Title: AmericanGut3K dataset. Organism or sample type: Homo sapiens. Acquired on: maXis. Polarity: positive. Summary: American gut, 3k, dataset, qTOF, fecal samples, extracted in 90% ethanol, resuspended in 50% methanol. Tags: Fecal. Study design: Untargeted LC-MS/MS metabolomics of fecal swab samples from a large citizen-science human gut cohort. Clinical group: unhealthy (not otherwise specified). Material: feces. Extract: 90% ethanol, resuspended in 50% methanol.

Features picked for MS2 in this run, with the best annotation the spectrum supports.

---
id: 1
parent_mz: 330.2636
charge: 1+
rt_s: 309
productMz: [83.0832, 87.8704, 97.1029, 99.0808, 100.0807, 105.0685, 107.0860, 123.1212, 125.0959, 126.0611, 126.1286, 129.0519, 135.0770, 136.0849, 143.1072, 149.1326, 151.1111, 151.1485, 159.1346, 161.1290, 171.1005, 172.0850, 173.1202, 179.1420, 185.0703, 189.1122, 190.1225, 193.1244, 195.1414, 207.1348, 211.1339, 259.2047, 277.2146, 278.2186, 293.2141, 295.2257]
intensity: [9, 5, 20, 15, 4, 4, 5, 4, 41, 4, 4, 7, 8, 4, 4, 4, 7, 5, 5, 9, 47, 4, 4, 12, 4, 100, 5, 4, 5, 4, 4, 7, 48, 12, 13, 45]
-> Ion C18H36NO4+, likely [M+NH4]+ of C18H32O4; structure open. Confidence 0.90.
Peak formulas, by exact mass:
99.0808: C6H11O+
105.0685: C8H9+
107.0860: C8H11+
125.0959: C8H13O+
149.1326: C11H17+ (C7H19NO4 lost)
151.1111: C10H15O+ (C8H21NO3 lost)
171.1005: C9H15O3+ (C9H21NO lost)
179.1420: C12H19O+ (C6H17NO3 lost)
189.1122: C9H17O4+ (C9H19N lost)
259.2047: C18H27O+ (H9NO3 lost)
277.2146: C18H29O2+ (2 H2O + NH3 lost)
295.2257: C18H31O3+ (H2O + NH3 lost)

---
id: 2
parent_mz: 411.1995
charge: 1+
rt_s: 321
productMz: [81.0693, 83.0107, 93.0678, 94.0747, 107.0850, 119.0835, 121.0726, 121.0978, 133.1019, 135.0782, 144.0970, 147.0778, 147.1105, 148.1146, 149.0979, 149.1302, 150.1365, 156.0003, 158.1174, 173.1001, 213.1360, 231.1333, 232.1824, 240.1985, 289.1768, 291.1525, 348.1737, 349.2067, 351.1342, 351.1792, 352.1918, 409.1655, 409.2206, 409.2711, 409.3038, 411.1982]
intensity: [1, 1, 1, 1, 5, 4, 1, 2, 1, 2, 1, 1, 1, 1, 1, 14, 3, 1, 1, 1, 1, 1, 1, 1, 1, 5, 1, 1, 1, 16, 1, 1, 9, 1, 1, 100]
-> Ion C19H32NaO8+, likely [M+Na]+ of C19H32O8; structure open. Likely class: Carboxylic acids and derivatives. Confidence 0.93.
Peak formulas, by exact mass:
81.0693: C6H9+
83.0107: C2H4NaO2+
107.0850: C8H11+
135.0782: C7H12NaO+
147.0778: C8H12NaO+
231.1333: C13H20NaO2+ (C6H12O6 lost)
351.1792: C19H27O6+ (H5NaO2 lost)
411.1982: precursor

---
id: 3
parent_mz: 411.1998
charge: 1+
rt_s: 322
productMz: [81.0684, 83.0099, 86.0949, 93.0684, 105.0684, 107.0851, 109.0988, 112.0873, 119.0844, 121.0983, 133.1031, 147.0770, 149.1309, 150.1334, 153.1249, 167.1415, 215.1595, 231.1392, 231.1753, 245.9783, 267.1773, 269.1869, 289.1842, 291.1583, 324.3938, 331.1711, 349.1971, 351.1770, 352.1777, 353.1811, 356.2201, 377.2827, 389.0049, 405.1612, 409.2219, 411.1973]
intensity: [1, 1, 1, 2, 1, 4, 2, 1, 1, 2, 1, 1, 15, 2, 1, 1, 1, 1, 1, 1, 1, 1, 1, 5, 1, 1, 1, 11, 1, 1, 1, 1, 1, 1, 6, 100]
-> Ion C19H32NaO8+, likely [M+Na]+ of C19H32O8; structure open. Likely class: Carboxylic acids and derivatives. Confidence 0.95.
Peak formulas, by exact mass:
83.0099: C2H4NaO2+
107.0851: C8H11+
119.0844: C9H11+
147.0770: C8H12NaO+
149.1309: C11H17+
153.1249: C8H18NaO+
269.1869: C17H26NaO+ (C2H6O7 lost)
291.1583: C17H23O4+ (C2H9NaO4 lost)
331.1711: C14H28NaO7+ (C5H4O lost)
349.1971: C18H30NaO5+ (CH2O3 lost)
351.1770: C17H28NaO6+ (C2H4O2 lost)
411.1973: precursor

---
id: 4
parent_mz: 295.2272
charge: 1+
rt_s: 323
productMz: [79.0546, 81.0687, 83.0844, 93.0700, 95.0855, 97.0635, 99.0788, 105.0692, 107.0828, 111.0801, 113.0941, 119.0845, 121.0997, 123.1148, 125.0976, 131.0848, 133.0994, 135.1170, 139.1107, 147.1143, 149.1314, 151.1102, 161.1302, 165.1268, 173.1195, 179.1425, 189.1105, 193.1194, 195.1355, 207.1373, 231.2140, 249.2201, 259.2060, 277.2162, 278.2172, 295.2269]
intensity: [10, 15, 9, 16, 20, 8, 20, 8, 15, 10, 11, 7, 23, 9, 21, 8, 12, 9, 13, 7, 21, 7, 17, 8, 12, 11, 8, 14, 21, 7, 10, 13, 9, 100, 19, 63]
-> Composition C18H31O3+; not identified further. Confidence 1.00.
Peak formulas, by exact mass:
79.0546: C6H7+
81.0687: C6H9+
83.0844: C6H11+
93.0700: C7H9+
95.0855: C7H11+
97.0635: C6H9O+ (C12H22O2 lost)
105.0692: C8H9+ (C10H22O3 lost)
111.0801: C7H11O+ (C11H20O2 lost)
119.0845: C9H11+ (C9H20O3 lost)
121.0997: C9H13+ (C9H18O3 lost)
131.0848: C10H11+ (C8H20O3 lost)
135.1170: C10H15+ (C8H16O3 lost)
139.1107: C9H15O+ (C9H16O2 lost)
149.1314: C11H17+ (C7H14O3 lost)
151.1102: C10H15O+ (C8H16O2 lost)
165.1268: C11H17O+ (C7H14O2 lost)
179.1425: C12H19O+ (C6H12O2 lost)
207.1373: C13H19O2+ (C5H12O lost)
249.2201: C17H29O+ (CH2O2 lost)
259.2060: C18H27O+ (2 H2O lost)
277.2162: C18H29O2+ (H2O lost)
295.2269: precursor

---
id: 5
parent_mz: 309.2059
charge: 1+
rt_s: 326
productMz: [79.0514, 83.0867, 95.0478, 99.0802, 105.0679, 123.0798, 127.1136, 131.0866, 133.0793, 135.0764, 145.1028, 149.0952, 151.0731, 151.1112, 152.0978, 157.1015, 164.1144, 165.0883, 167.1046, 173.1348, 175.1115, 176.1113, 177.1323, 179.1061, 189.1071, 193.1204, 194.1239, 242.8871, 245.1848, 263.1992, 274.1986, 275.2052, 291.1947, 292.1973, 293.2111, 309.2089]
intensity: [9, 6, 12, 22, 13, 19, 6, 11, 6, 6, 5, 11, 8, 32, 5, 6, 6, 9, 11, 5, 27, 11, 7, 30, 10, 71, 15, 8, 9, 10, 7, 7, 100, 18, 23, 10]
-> Composition C18H29O4+; not identified further. Confidence 0.99.
Peak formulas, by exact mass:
95.0478: C6H7O+
99.0802: C6H11O+
123.0798: C8H11O+ (C10H18O3 lost)
149.0952: C10H13O+ (C8H16O3 lost)
151.1112: C10H15O+ (C8H14O3 lost)
175.1115: C12H15O+ (C6H14O3 lost)
179.1061: C11H15O2+ (C7H14O2 lost)
193.1204: C12H17O2+ (C6H12O2 lost)
263.1992: C17H27O2+ (CH2O2 lost)
291.1947: C18H27O3+ (H2O lost)

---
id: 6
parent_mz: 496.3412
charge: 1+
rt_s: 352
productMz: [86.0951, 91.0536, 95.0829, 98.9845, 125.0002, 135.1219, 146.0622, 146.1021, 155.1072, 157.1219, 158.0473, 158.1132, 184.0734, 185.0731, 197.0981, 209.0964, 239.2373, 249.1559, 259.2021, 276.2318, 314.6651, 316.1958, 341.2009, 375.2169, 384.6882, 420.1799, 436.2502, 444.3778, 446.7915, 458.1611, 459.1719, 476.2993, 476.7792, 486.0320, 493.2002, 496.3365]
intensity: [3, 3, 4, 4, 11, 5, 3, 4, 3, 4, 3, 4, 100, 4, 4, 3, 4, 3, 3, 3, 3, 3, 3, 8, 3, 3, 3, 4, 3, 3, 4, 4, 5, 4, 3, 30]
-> Composition C24H51NO7P+; not identified further. Likely class: Glycerophospholipids. Confidence 0.96.
Peak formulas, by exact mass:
98.9845: H4O4P+
125.0002: C2H6O4P+
184.0734: C5H15NO4P+
496.3365: precursor

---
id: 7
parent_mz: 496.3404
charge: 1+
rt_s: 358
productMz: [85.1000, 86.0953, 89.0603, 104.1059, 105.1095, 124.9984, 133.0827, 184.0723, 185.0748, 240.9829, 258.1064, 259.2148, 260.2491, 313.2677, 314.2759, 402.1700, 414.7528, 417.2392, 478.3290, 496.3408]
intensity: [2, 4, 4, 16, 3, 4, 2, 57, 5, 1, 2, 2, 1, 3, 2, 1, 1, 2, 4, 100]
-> lysophosphatidylcholine; LPC 16:0; C24H50NO7P; [M+H]+. The spectrum gives chain length, not branching or attachment site.
Peak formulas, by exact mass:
86.0953: C5H12N+
104.1059: C5H14NO+
124.9984: C2H6O4P+
184.0723: C5H15NO4P+
478.3290: C24H49NO6P+ (H2O lost)
496.3408: precursor

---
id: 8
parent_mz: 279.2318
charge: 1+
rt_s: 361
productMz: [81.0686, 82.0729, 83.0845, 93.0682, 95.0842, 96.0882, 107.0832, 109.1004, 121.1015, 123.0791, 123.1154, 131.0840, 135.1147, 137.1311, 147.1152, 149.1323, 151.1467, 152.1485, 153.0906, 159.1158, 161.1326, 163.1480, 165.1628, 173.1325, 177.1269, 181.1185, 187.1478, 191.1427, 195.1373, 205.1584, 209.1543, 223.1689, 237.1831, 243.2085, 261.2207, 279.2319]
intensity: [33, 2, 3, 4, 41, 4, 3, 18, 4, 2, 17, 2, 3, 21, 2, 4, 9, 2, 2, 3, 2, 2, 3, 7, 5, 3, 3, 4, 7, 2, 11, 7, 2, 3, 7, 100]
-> [M+H]+ of C18H30O2. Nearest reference: FA 18:3; the fit is partial. Belongs to fatty acid.
Peak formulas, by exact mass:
81.0686: C6H9+ (C12H22O2 lost)
83.0845: C6H11+ (C12H20O2 lost)
95.0842: C7H11+ (C11H20O2 lost)
109.1004: C8H13+ (C10H18O2 lost)
121.1015: C9H13+ (C9H18O2 lost)
123.0791: C8H11O+ (C10H20O lost)
123.1154: C9H15+ (C9H16O2 lost)
131.0840: C10H11+ (C8H20O2 lost)
137.1311: C10H17+ (C8H14O2 lost)
147.1152: C11H15+ (C7H16O2 lost)
149.1323: C11H17+ (C7H14O2 lost)
151.1467: C11H19+ (C7H12O2 lost)
161.1326: C12H17+ (C6H14O2 lost)
163.1480: C12H19+ (C6H12O2 lost)
177.1269: C12H17O+ (C6H14O lost)
191.1427: C13H19O+ (C5H12O lost)
195.1373: C12H19O2+ (C6H12 lost)
223.1689: C14H23O2+ (C4H8 lost)
243.2085: C18H27+ (2 H2O lost)
261.2207: C18H29O+ (H2O lost)
279.2319: precursor

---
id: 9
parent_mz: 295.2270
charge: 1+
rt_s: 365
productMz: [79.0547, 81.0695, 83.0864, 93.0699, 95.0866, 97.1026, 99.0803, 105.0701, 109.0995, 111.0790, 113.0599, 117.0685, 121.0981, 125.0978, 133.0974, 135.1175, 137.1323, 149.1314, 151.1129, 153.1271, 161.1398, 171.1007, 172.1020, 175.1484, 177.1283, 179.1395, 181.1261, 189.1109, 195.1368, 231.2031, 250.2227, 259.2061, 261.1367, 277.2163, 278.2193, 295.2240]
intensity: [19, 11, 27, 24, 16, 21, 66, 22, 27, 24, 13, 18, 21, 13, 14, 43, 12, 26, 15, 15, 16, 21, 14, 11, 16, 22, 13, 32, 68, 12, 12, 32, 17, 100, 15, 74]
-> Composition C18H31O3+; not identified further. Confidence 1.00.
Peak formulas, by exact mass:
79.0547: C6H7+
81.0695: C6H9+
93.0699: C7H9+
99.0803: C6H11O+ (C12H20O2 lost)
105.0701: C8H9+ (C10H22O3 lost)
111.0790: C7H11O+ (C11H20O2 lost)
113.0599: C6H9O2+ (C12H22O lost)
117.0685: C9H9+ (C9H22O3 lost)
137.1323: C10H17+ (C8H14O3 lost)
149.1314: C11H17+ (C7H14O3 lost)
153.1271: C10H17O+ (C8H14O2 lost)
171.1007: C9H15O3+ (C9H16 lost)
175.1484: C13H19+ (C5H12O3 lost)
195.1368: C12H19O2+ (C6H12O lost)
259.2061: C18H27O+ (2 H2O lost)
277.2163: C18H29O2+ (H2O lost)
295.2240: precursor

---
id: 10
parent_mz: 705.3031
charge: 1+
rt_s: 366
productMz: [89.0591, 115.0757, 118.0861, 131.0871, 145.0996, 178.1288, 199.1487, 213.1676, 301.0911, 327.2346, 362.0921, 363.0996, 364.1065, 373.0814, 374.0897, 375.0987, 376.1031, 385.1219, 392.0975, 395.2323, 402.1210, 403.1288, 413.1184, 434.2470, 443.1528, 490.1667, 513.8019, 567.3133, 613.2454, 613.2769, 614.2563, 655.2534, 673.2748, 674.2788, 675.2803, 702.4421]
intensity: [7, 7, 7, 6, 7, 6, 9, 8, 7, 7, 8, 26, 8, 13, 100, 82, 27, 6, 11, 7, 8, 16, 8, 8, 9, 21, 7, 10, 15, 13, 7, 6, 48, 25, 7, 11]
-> Level 4: C36H41FN6O8 | [M+H]+.
Peak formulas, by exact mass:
115.0757: C6H11O2+
118.0861: C5H12NO2+
145.0996: C11H13+
178.1288: C5H16N5O2+
199.1487: C12H20FO+
490.1667: C28H25FNO6+
567.3133: C35H40FN4O2+ (CH2N2O6 lost)
613.2454: C34H34FN4O6+ (C2H8N2O2 lost)
673.2748: C35H38FN6O7+ (CH4O lost)
674.2788: C35H39FN6O7+•

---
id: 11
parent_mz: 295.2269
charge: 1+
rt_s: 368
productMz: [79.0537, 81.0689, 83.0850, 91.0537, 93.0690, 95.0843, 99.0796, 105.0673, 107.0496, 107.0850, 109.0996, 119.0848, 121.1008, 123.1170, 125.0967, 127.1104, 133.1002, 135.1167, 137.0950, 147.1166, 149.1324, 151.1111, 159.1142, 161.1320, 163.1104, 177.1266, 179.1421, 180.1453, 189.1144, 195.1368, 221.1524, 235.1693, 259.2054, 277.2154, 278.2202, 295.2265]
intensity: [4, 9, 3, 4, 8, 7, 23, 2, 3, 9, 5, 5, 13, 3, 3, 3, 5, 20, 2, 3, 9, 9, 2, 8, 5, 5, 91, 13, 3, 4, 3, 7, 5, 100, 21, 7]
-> [M+H]+ of FA 18:3;O, C18H30O3; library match, given at the level the spectrum supports. Compound class: fatty acid.
Peak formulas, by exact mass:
81.0689: C6H9+
91.0537: C7H7+
93.0690: C7H9+
95.0843: C7H11+
99.0796: C6H11O+ (C12H20O2 lost)
107.0496: C7H7O+ (C11H24O2 lost)
107.0850: C8H11+ (C10H20O3 lost)
119.0848: C9H11+ (C9H20O3 lost)
121.1008: C9H13+ (C9H18O3 lost)
135.1167: C10H15+ (C8H16O3 lost)
137.0950: C9H13O+ (C9H18O2 lost)
147.1166: C11H15+ (C7H16O3 lost)
149.1324: C11H17+ (C7H14O3 lost)
151.1111: C10H15O+ (C8H16O2 lost)
161.1320: C12H17+ (C6H14O3 lost)
163.1104: C11H15O+ (C7H16O2 lost)
177.1266: C12H17O+ (C6H14O2 lost)
179.1421: C12H19O+ (C6H12O2 lost)
195.1368: C12H19O2+ (C6H12O lost)
235.1693: C15H23O2+ (C3H8O lost)
259.2054: C18H27O+ (2 H2O lost)
277.2154: C18H29O2+ (H2O lost)
295.2265: precursor

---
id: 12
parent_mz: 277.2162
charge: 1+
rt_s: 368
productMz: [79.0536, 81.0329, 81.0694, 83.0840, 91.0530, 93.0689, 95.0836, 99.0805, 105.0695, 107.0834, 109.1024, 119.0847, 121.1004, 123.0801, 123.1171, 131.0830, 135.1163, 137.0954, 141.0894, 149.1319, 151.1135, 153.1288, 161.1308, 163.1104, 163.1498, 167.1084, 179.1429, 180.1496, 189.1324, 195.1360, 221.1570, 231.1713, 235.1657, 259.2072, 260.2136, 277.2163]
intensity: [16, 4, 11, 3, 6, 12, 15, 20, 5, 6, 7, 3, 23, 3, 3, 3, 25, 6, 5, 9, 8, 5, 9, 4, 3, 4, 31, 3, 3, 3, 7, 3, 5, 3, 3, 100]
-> Composition C18H29O2+; not identified further. Confidence 1.00.
Peak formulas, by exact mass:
79.0536: C6H7+ (C12H22O2 lost)
81.0329: C5H5O+ (C13H24O lost)
81.0694: C6H9+ (C12H20O2 lost)
91.0530: C7H7+ (C11H22O2 lost)
93.0689: C7H9+ (C11H20O2 lost)
99.0805: C6H11O+ (C12H18O lost)
105.0695: C8H9+ (C10H20O2 lost)
119.0847: C9H11+ (C9H18O2 lost)
121.1004: C9H13+ (C9H16O2 lost)
123.0801: C8H11O+ (C10H18O lost)
123.1171: C9H15+ (C9H14O2 lost)
135.1163: C10H15+ (C8H14O2 lost)
137.0954: C9H13O+ (C9H16O lost)
141.0894: C8H13O2+ (C10H16 lost)
149.1319: C11H17+ (C7H12O2 lost)
161.1308: C12H17+ (C6H12O2 lost)
163.1104: C11H15O+ (C7H14O lost)
179.1429: C12H19O+ (C6H10O lost)
195.1360: C12H19O2+ (C6H10 lost)
277.2163: precursor

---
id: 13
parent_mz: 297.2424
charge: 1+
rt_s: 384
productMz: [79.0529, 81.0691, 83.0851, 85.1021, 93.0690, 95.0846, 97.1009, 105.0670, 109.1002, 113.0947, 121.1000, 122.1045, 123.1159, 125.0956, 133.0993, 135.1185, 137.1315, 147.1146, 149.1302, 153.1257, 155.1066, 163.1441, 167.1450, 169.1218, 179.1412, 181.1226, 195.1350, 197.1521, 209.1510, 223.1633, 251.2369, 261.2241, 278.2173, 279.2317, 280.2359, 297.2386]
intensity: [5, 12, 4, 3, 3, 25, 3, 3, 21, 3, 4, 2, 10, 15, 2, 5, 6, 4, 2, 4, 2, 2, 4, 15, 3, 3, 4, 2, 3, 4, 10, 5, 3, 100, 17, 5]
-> Composition C18H33O3+; not identified further. Confidence 1.00.
Peak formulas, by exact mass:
79.0529: C6H7+
81.0691: C6H9+
95.0846: C7H11+
109.1002: C8H13+ (C10H20O3 lost)
123.1159: C9H15+ (C9H18O3 lost)
125.0956: C8H13O+ (C10H20O2 lost)
137.1315: C10H17+ (C8H16O3 lost)
169.1218: C10H17O2+ (C8H16O lost)
251.2369: C17H31O+ (CH2O2 lost)
279.2317: C18H31O2+ (H2O lost)
297.2386: precursor

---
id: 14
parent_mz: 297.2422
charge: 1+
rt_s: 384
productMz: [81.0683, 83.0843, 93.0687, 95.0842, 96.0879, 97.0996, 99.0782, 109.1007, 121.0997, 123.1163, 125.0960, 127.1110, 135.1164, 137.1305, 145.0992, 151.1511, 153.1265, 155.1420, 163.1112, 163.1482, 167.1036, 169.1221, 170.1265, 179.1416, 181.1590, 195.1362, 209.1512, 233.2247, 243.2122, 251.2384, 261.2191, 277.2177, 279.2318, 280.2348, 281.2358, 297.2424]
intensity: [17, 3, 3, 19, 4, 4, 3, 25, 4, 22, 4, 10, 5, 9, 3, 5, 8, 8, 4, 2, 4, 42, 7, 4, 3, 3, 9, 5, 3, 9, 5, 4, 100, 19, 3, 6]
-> Composition C18H33O3+; not identified further. Confidence 1.00.
Peak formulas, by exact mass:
95.0842: C7H11+
109.1007: C8H13+ (C10H20O3 lost)
121.0997: C9H13+ (C9H20O3 lost)
123.1163: C9H15+ (C9H18O3 lost)
127.1110: C8H15O+ (C10H18O2 lost)
135.1164: C10H15+ (C8H18O3 lost)
153.1265: C10H17O+ (C8H16O2 lost)
155.1420: C10H19O+ (C8H14O2 lost)
163.1112: C11H15O+ (C7H18O2 lost)
169.1221: C10H17O2+ (C8H16O lost)
233.2247: C17H29+ (CH2O2 + H2O lost)
261.2191: C18H29O+ (2 H2O lost)
279.2318: C18H31O2+ (H2O lost)
297.2424: precursor

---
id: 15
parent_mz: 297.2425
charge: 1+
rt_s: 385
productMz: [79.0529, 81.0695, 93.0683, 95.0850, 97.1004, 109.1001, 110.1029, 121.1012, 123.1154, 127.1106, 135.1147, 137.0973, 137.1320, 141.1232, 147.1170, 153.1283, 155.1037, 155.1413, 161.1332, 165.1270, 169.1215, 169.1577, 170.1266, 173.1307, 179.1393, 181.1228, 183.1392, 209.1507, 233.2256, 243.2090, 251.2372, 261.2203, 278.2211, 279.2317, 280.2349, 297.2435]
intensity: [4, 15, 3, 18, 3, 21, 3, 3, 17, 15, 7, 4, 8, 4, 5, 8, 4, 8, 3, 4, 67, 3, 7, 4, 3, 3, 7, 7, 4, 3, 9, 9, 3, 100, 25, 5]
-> Composition C18H33O3+; not identified further. Confidence 1.00.
Peak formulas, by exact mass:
81.0695: C6H9+
95.0850: C7H11+
109.1001: C8H13+ (C10H20O3 lost)
123.1154: C9H15+ (C9H18O3 lost)
127.1106: C8H15O+ (C10H18O2 lost)
137.1320: C10H17+ (C8H16O3 lost)
147.1170: C11H15+ (C7H18O3 lost)
169.1215: C10H17O2+ (C8H16O lost)
251.2372: C17H31O+ (CH2O2 lost)
261.2203: C18H29O+ (2 H2O lost)
279.2317: C18H31O2+ (H2O lost)
297.2435: precursor

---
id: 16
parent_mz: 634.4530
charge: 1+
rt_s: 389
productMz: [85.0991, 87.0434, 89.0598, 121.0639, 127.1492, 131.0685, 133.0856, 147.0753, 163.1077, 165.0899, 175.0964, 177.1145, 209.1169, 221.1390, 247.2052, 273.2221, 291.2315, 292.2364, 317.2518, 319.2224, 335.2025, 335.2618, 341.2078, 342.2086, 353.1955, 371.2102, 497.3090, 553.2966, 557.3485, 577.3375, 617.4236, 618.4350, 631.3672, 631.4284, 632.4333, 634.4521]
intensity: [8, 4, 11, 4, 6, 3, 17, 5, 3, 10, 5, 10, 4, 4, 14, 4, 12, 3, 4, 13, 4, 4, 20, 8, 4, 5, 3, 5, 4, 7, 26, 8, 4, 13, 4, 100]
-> Composition C33H64NO10+; not identified further. Likely class: Phenol ethers. Confidence 1.00.
Peak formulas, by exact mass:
87.0434: C4H7O2+
89.0598: C4H9O2+
121.0639: C8H9O+
165.0899: C10H13O2+
175.0964: C8H15O4+
209.1169: C12H17O3+
247.2052: C17H27O+
291.2315: C19H31O2+
341.2078: C22H29O3+
617.4236: C33H61O10+ (NH3 lost)
634.4521: precursor

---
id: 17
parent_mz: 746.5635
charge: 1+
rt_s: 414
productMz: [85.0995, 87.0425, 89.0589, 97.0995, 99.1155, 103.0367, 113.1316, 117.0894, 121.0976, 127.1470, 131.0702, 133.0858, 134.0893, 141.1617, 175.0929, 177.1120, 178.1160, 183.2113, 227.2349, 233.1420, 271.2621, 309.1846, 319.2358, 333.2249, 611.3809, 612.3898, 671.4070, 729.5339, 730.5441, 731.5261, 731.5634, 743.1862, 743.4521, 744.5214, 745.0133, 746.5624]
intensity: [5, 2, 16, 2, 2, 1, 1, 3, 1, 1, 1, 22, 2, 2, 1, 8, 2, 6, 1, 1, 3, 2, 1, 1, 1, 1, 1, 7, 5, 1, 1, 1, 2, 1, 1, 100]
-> Ion C37H80NO13+, likely [M+NH4]+ of C37H76O13; structure open. Likely class: Organooxygen compounds. Confidence 0.93.
Chance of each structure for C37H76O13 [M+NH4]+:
CCCCCCCCCCCCCOCCOCCOCCOCCOCCOCCOCCOCCOCCOCCOCCOCCO, p=0.34
CC(C)CCCCCCCCCCOCCOCCOCCOCCOCCOCCOCCOCCOCCOCCOCCOCCO, p=0.06
something else, p=0.60
Peak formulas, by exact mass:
89.0589: C4H9O2+
99.1155: C7H15+
113.1316: C8H17+
127.1470: C9H19+
131.0702: C6H11O3+
227.2349: C15H31O+
271.2621: C17H35O2+
309.1846: C21H25O2+
333.2249: C17H33O6+
729.5339: C37H77O13+ (NH3 lost)
746.5624: precursor

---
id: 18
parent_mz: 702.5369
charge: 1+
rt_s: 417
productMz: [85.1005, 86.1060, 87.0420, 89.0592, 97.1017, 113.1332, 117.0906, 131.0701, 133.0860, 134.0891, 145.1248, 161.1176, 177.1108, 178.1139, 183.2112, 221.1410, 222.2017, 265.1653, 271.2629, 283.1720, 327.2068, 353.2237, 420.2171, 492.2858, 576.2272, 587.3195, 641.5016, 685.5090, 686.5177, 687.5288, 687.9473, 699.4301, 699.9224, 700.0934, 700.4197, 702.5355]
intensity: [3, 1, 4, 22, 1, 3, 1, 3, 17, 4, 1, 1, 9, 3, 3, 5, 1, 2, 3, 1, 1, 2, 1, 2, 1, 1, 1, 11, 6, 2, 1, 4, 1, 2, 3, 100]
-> Composition C35H76NO12+; not identified further. Likely class: Organooxygen compounds. Confidence 0.98.
Peak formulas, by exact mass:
85.1005: C6H13+
89.0592: C4H9O2+
97.1017: C7H13+
117.0906: C6H13O2+
131.0701: C6H11O3+
271.2629: C17H35O2+
685.5090: C35H73O12+ (NH3 lost)
702.5355: precursor
